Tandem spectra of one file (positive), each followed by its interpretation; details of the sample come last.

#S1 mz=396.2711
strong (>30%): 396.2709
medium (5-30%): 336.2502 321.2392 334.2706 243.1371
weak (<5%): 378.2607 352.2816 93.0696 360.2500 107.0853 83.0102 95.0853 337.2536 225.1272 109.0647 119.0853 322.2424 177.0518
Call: Ion C20H39NNaO5+, likely [M+Na]+ of C20H39NO5; structure open. RT 333 s.
Fragment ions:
83.0102 C2H4NaO2+
93.0696 C7H9+
95.0853 C7H11+
107.0853 C8H11+
109.0647 C7H9O+
119.0853 C9H11+
321.2392 C18H34NaO3+ (loss of C2H5NO2)
334.2706 C19H37NNaO2+ (loss of CH2O3)
336.2502 C18H35NNaO3+ (loss of C2H4O2)
352.2816 C19H39NNaO3+ (loss of CO2)
378.2607 C20H37NNaO4+ (loss of H2O)
396.2709 precursor

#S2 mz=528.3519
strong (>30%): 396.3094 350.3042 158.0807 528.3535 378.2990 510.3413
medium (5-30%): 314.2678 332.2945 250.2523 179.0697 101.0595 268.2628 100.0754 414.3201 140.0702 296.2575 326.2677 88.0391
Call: Composition C28H50NO8+; not identified further. RT 322 s.
Fragment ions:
88.0391 C3H6NO2+
100.0754 C5H10NO+
101.0595 C5H9O2+
140.0702 C7H10NO2+
158.0807 C7H12NO3+
179.0697 C10H11O3+
250.2523 C17H32N+
268.2628 C17H34NO+
296.2575 C18H34NO2+
314.2678 C18H36NO3+
326.2677 C19H36NO3+
332.2945 C22H38NO+ (loss of C6H12O7)
350.3042 C22H40NO2+ (loss of C6H10O6)
378.2990 C23H40NO3+ (loss of C5H10O5)
396.3094 C23H42NO4+ (loss of C5H8O4)
414.3201 C23H44NO5+ (loss of C5H6O3)
510.3413 C28H48NO7+ (loss of H2O)
528.3535 precursor

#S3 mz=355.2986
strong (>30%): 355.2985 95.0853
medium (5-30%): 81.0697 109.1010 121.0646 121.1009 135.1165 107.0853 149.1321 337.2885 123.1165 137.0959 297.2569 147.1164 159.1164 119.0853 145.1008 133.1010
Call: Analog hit: 22R-hydroxycholesterol (LMST01010086) | CC(C)CCC(O)C(C)C1CCC2C3CC=C4CC(O)CCC4(C)C3CCC12C | [M+H-H2O]+ | delta -30.0470 | -C2H6. Ion formula C25H39O+. Treat the relationship as a lead only. RT 331 s.
Fragment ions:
81.0697 C6H9+
95.0853 C7H11+
107.0853 C8H11+
109.1010 C8H13+
119.0853 C9H11+
121.0646 C8H9O+
123.1165 C9H15+
133.1010 C10H13+
135.1165 C10H15+
145.1008 C11H13+
147.1164 C11H15+
149.1321 C11H17+
159.1164 C12H15+ (loss of C13H24O)
337.2885 C25H37+ (loss of H2O)
355.2985 precursor

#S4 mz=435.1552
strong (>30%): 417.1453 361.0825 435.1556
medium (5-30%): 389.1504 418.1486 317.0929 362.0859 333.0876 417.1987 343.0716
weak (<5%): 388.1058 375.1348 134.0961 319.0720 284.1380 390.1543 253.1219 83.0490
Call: Ion C23H28ClO6+, likely [M+H]+ of C23H27ClO6; structure open. RT 334 s.
Fragment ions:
317.0929 C18H18ClO3+ (loss of C5H10O3)
333.0876 C18H18ClO4+ (loss of C5H10O2)
361.0825 C19H18ClO5+ (loss of C4H10O)
389.1504 C22H26ClO4+ (loss of CH2O2)
417.1453 C23H26ClO5+ (loss of H2O)
435.1556 precursor
Structure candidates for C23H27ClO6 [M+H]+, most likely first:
chaetomugilin D, CCC(C)C=CC1=CC2=C(Cl)C(=O)C3(C)OC4(O)C(C)C(C)OC(=O)C4C3C2=CO1, p=0.08
CCC(C)C=CC1=CC2=C(Cl)C(=O)C3OC4(O)C(C)C(C)OC(=O)C4(C)C3C2=CO1, p=0.03
not listed, p=0.89

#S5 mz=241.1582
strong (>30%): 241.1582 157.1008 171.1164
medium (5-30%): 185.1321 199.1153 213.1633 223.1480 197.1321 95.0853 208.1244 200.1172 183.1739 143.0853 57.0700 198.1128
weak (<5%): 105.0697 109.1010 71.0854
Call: Composition C17H21O+; not identified further. RT 318 s.
Fragment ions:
57.0700 C4H9+ (loss of C13H12O)
71.0854 C5H11+ (loss of C12H10O)
95.0853 C7H11+ (loss of C10H10O)
105.0697 C8H9+ (loss of C9H12O)
109.1010 C8H13+ (loss of C9H8O)
143.0853 C11H11+ (loss of C6H10O)
157.1008 C12H13+ (loss of C5H8O)
171.1164 C13H15+ (loss of C4H6O)
185.1321 C14H17+ (loss of C3H4O)
197.1321 C15H17+ (loss of C2H4O)
208.1244 C16H16+•
213.1633 C16H21+ (loss of CO)
223.1480 C17H19+ (loss of H2O)
241.1582 precursor

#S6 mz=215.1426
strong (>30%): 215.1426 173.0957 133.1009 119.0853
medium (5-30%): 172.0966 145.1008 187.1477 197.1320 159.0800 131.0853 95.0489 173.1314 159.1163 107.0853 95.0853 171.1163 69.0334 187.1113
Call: Composition C15H19O+; not identified further. RT 323 s.
Fragment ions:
69.0334 C4H5O+ (loss of C11H14)
95.0489 C6H7O+ (loss of C9H12)
95.0853 C7H11+ (loss of C8H8O)
107.0853 C8H11+ (loss of C7H8O)
119.0853 C9H11+ (loss of C6H8O)
131.0853 C10H11+ (loss of C5H8O)
133.1009 C10H13+ (loss of C5H6O)
145.1008 C11H13+ (loss of C4H6O)
159.0800 C11H11O+ (loss of C4H8)
159.1163 C12H15+ (loss of C3H4O)
171.1163 C13H15+ (loss of C2H4O)
173.0957 C12H13O+ (loss of C3H6)
173.1314 C13H17+ (loss of C2H2O)
187.1113 C13H15O+ (loss of C2H4)
187.1477 C14H19+ (loss of CO)
197.1320 C15H17+ (loss of H2O)
215.1426 precursor

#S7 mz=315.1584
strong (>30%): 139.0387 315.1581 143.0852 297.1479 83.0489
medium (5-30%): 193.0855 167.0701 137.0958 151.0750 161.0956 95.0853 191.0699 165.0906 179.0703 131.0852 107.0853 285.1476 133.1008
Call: Composition C19H23O4+; not identified further. RT 312 s.
Fragment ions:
83.0489 C5H7O+
95.0853 C7H11+
107.0853 C8H11+
131.0852 C10H11+ (loss of C9H12O4)
133.1008 C10H13+ (loss of C9H10O4)
137.0958 C9H13O+ (loss of C10H10O3)
139.0387 C7H7O3+ (loss of C12H16O)
143.0852 C11H11+ (loss of C8H12O4)
151.0750 C9H11O2+ (loss of C10H12O2)
161.0956 C11H13O+ (loss of C8H10O3)
165.0906 C10H13O2+ (loss of C9H10O2)
167.0701 C9H11O3+ (loss of C10H12O)
179.0703 C10H11O3+ (loss of C9H12O)
191.0699 C11H11O3+ (loss of C8H12O)
193.0855 C11H13O3+ (loss of C8H10O)
285.1476 C18H21O3+ (loss of CH2O)
297.1479 C19H21O3+ (loss of H2O)
315.1581 precursor

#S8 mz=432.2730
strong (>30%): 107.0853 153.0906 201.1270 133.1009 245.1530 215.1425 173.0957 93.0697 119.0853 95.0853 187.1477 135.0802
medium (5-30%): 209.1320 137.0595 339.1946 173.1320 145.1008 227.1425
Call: Composition C25H38NO5+; not identified further. RT 321 s.
Fragment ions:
93.0697 C7H9+
95.0853 C7H11+
107.0853 C8H11+
119.0853 C9H11+
133.1009 C10H13+
135.0802 C9H11O+
137.0595 C8H9O2+
145.1008 C11H13+
153.0906 C9H13O2+
173.0957 C12H13O+
173.1320 C13H17+
187.1477 C14H19+
201.1270 C14H17O+
209.1320 C16H17+
215.1425 C15H19O+
227.1425 C16H19O+
245.1530 C16H21O2+ (loss of C9H17NO3)
339.1946 C22H27O3+ (loss of C3H11NO2)

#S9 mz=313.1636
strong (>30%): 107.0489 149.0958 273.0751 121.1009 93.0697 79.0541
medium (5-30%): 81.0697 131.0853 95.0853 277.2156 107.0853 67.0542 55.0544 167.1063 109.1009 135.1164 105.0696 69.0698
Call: Composition C16H25O6+; not identified further. RT 327 s.
Fragment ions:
55.0544 C4H7+
67.0542 C5H7+
69.0698 C5H9+
79.0541 C6H7+
81.0697 C6H9+
93.0697 C7H9+
95.0853 C7H11+
105.0696 C8H9+
107.0489 C7H7O+
107.0853 C8H11+
109.1009 C8H13+
131.0853 C10H11+ (loss of C6H14O6)
135.1164 C10H15+ (loss of C6H10O6)
149.0958 C10H13O+ (loss of C6H12O5)
167.1063 C10H15O2+ (loss of C6H10O4)

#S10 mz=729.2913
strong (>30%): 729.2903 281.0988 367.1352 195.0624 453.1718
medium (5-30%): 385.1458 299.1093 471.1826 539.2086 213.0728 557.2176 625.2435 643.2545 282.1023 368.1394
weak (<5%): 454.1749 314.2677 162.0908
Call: Ion C32H50NaO17+, likely [M+Na]+ of C32H50O17; structure open. Class: Carboxylic acids and derivatives. RT 335 s.
Fragment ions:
195.0624 C8H12NaO4+
213.0728 C8H14NaO5+
281.0988 C12H18NaO6+
299.1093 C12H20NaO7+
367.1352 C16H24NaO8+
385.1458 C16H26NaO9+
453.1718 C20H30NaO10+
471.1826 C20H32NaO11+
539.2086 C24H36NaO12+ (loss of C8H14O5)
557.2176 C24H38NaO13+ (loss of C8H12O4)
625.2435 C28H42NaO14+ (loss of C4H8O3)
643.2545 C28H44NaO15+ (loss of C4H6O2)
729.2903 precursor
Structure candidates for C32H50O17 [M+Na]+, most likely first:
CC(O)CC(=O)OC(C)CC(=O)OC(C)CC(=O)OC(C)CC(=O)OC(C)CC(=O)OC(C)CC(=O)OC(C)CC(=O)OC(C)CC(=O)O (in silico), p=0.23
not listed, p=0.77

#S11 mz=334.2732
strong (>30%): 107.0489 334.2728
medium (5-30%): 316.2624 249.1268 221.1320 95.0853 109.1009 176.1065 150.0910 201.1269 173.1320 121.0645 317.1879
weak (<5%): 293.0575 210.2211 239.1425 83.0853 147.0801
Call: [M+H]+ of C21H35NO2. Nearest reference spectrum 4-[(E)-3-Hydroxy-8,10-dimethyl-2-(methylamino)dodec-6-enyl]phenol, CCC(C)CC(C)C=CCCC(O)C(Cc1ccc(O)cc1)NC; the fit is partial, so an isomer is as likely. Chain, branch and double-bond positions are not determined. RT 317 s.
Fragment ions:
83.0853 C6H11+
95.0853 C7H11+
107.0489 C7H7O+
109.1009 C8H13+
121.0645 C8H9O+
147.0801 C10H11O+ (loss of C11H25NO)
150.0910 C9H12NO+ (loss of C12H24O)
176.1065 C11H14NO+ (loss of C10H22O)
210.2211 C14H28N+ (loss of C7H8O2)
316.2624 C21H34NO+ (loss of H2O)
334.2728 precursor

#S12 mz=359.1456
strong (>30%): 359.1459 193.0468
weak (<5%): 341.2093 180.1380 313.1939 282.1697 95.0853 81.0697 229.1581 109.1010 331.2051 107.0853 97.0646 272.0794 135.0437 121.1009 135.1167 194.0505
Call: Composition C18H24NaO6+; not identified further. RT 315 s.
Fragment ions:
81.0697 C6H9+
95.0853 C7H11+
97.0646 C6H9O+
107.0853 C8H11+
109.1010 C8H13+
135.0437 C8H7O2+
193.0468 C8H10NaO4+ (loss of C10H14O2)
229.1581 C16H21O+ (loss of C2H3NaO5)
359.1459 precursor

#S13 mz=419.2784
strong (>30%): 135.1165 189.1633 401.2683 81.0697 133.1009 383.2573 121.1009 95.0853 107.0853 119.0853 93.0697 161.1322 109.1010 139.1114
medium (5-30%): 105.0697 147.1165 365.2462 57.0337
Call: Level 3: related to the [M+H-H2O]+ ion of terpestacin, CC1=CCC2(C)C(=O)C(O)=C(C(C)CO)C2CC=C(C)C(O)CCC(C)=CCC1, with +H2O2 (+34.0055 Da). Ion formula C25H39O5+. The formula is firmer than the structure. RT 314 s.
Fragment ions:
81.0697 C6H9+
93.0697 C7H9+
95.0853 C7H11+
105.0697 C8H9+
107.0853 C8H11+
109.1010 C8H13+
119.0853 C9H11+
133.1009 C10H13+
135.1165 C10H15+
147.1165 C11H15+
161.1322 C12H17+
189.1633 C14H21+
383.2573 C25H35O3+ (loss of 2 H2O)
401.2683 C25H37O4+ (loss of H2O)

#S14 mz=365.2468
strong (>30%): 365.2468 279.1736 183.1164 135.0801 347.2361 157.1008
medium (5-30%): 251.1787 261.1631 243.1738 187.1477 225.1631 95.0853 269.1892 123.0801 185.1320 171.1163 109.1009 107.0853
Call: Composition C25H33O2+; not identified further. Another ion of the same compound would help confirm this. RT 327 s.
Fragment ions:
95.0853 C7H11+
107.0853 C8H11+
109.1009 C8H13+
123.0801 C8H11O+
135.0801 C9H11O+
157.1008 C12H13+
171.1163 C13H15+ (loss of C12H18O2)
183.1164 C14H15+ (loss of C11H18O2)
185.1320 C14H17+ (loss of C11H16O2)
187.1477 C14H19+ (loss of C11H14O2)
225.1631 C17H21+ (loss of C8H12O2)
243.1738 C17H23O+ (loss of C8H10O)
251.1787 C19H23+ (loss of C6H10O2)
261.1631 C20H21+ (loss of C5H12O2)
269.1892 C19H25O+ (loss of C6H8O)
279.1736 C20H23O+ (loss of C5H10O)
347.2361 C25H31O+ (loss of H2O)
365.2468 precursor

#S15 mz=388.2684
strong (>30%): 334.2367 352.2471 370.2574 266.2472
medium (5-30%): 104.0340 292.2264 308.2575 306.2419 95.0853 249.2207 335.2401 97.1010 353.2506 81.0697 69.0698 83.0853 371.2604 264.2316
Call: Ion C20H38NO6+, likely [M+H]+ of C20H37NO6; structure open. RT 328 s.
Fragment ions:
69.0698 C5H9+
81.0697 C6H9+
83.0853 C6H11+
95.0853 C7H11+
97.1010 C7H13+
104.0340 C3H6NO3+
249.2207 C17H29O+ (loss of C3H9NO5)
264.2316 C17H30NO+ (loss of C3H8O5)
266.2472 C17H32NO+ (loss of C3H6O5)
292.2264 C18H30NO2+ (loss of C2H8O4)
306.2419 C19H32NO2+ (loss of CH6O4)
308.2575 C19H34NO2+ (loss of CH4O4)
334.2367 C20H32NO3+ (loss of 3 H2O)
352.2471 C20H34NO4+ (loss of 2 H2O)
370.2574 C20H36NO5+ (loss of H2O)

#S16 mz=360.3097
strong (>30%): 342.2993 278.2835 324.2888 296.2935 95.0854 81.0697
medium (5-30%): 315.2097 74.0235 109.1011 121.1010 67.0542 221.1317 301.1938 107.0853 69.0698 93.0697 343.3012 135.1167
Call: Ion C20H42NO4+, likely [M+H]+ of C20H41NO4; structure open. RT 331 s.
Fragment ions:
67.0542 C5H7+
69.0698 C5H9+
74.0235 C2H4NO2+
81.0697 C6H9+
93.0697 C7H9+
95.0854 C7H11+
107.0853 C8H11+
109.1011 C8H13+
135.1167 C10H15+
278.2835 C19H36N+ (loss of CH6O4)
296.2935 C19H38NO+ (loss of CH2O2 + H2O)
324.2888 C20H38NO2+ (loss of 2 H2O)
342.2993 C20H40NO3+ (loss of H2O)

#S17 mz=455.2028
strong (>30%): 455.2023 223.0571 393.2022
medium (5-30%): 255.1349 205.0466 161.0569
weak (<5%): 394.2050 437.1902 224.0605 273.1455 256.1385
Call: Ion C24H32NaO7+, likely [M+Na]+ of C24H32O7; structure open. RT 323 s.
Fragment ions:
161.0569 C8H10NaO2+
205.0466 C9H10NaO4+
223.0571 C9H12NaO5+
255.1349 C15H20NaO2+
393.2022 C23H30NaO4+ (loss of CH2O3)
455.2023 precursor

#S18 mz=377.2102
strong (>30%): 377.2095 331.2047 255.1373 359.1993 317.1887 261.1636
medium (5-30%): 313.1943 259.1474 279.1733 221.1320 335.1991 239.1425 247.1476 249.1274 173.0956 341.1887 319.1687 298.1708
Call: Composition C25H29O3+; not identified further. RT 317 s.
Fragment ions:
173.0956 C12H13O+
221.1320 C17H17+ (loss of C8H12O3)
239.1425 C17H19O+ (loss of C8H10O2)
247.1476 C19H19+ (loss of C6H10O3)
249.1274 C18H17O+ (loss of C7H12O2)
255.1373 C17H19O2+ (loss of C8H10O)
259.1474 C20H19+ (loss of C5H10O3)
261.1636 C20H21+ (loss of C5H8O3)
279.1733 C20H23O+ (loss of C5H6O2)
298.1708 C23H22+•
313.1943 C24H25+ (loss of CH2O2 + H2O)
317.1887 C23H25O+ (loss of C2H4O2)
319.1687 C22H23O2+ (loss of C3H6O)
331.2047 C24H27O+ (loss of CH2O2)
335.1991 C23H27O2+ (loss of C2H2O)
341.1887 C25H25O+ (loss of 2 H2O)
359.1993 C25H27O2+ (loss of H2O)
377.2095 precursor

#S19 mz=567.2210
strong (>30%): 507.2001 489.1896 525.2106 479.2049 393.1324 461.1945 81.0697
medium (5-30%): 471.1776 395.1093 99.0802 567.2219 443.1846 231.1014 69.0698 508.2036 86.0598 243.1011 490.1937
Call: Composition C31H35O10+; not identified further. RT 331 s.
Fragment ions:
69.0698 C5H9+
81.0697 C6H9+
99.0802 C6H11O+
231.1014 C14H15O3+
243.1011 C15H15O3+
393.1324 C23H21O6+ (loss of C8H14O4)
443.1846 C28H27O5+ (loss of C3H8O5)
461.1945 C28H29O6+ (loss of C3H6O4)
471.1776 C29H27O6+ (loss of C2H8O4)
479.2049 C28H31O7+ (loss of C3H4O3)
489.1896 C29H29O7+ (loss of C2H6O3)
507.2001 C29H31O8+ (loss of C2H4O2)
525.2106 C29H33O9+ (loss of C2H2O)
567.2219 precursor

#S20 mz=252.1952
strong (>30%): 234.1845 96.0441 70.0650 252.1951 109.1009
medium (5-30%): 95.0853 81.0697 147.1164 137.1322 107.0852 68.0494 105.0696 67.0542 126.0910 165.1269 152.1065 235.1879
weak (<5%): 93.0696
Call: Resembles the [M+H-H2O]+ spectrum of *N1C=CCC1 with * = one 11:1;O3 acyl chain (m/z 266.1751); the precursor differs by +H2 -O. That gives C15H26NO2+. The formula is firmer than the structure. RT 323 s.
Fragment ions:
67.0542 C5H7+ (loss of C10H19NO2)
68.0494 C4H6N+ (loss of C11H20O2)
70.0650 C4H8N+ (loss of C11H18O2)
81.0697 C6H9+ (loss of C9H17NO2)
93.0696 C7H9+ (loss of C8H17NO2)
95.0853 C7H11+ (loss of C8H15NO2)
96.0441 C5H6NO+ (loss of C10H20O)
105.0696 C8H9+ (loss of C7H17NO2)
109.1009 C8H13+ (loss of C7H13NO2)
126.0910 C7H12NO+ (loss of C8H14O)
137.1322 C10H17+ (loss of C5H9NO2)
165.1269 C11H17O+ (loss of C4H9NO)
234.1845 C15H24NO+ (loss of H2O)
252.1951 precursor

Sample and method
Source: Alternaria
Instrument: Q Exactive
Material: fungal culture extract
Time: 3 weeks
Extract: ethyl acetate
Method: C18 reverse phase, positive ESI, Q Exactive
Project: Chemical and Genetic Fungal Diversity
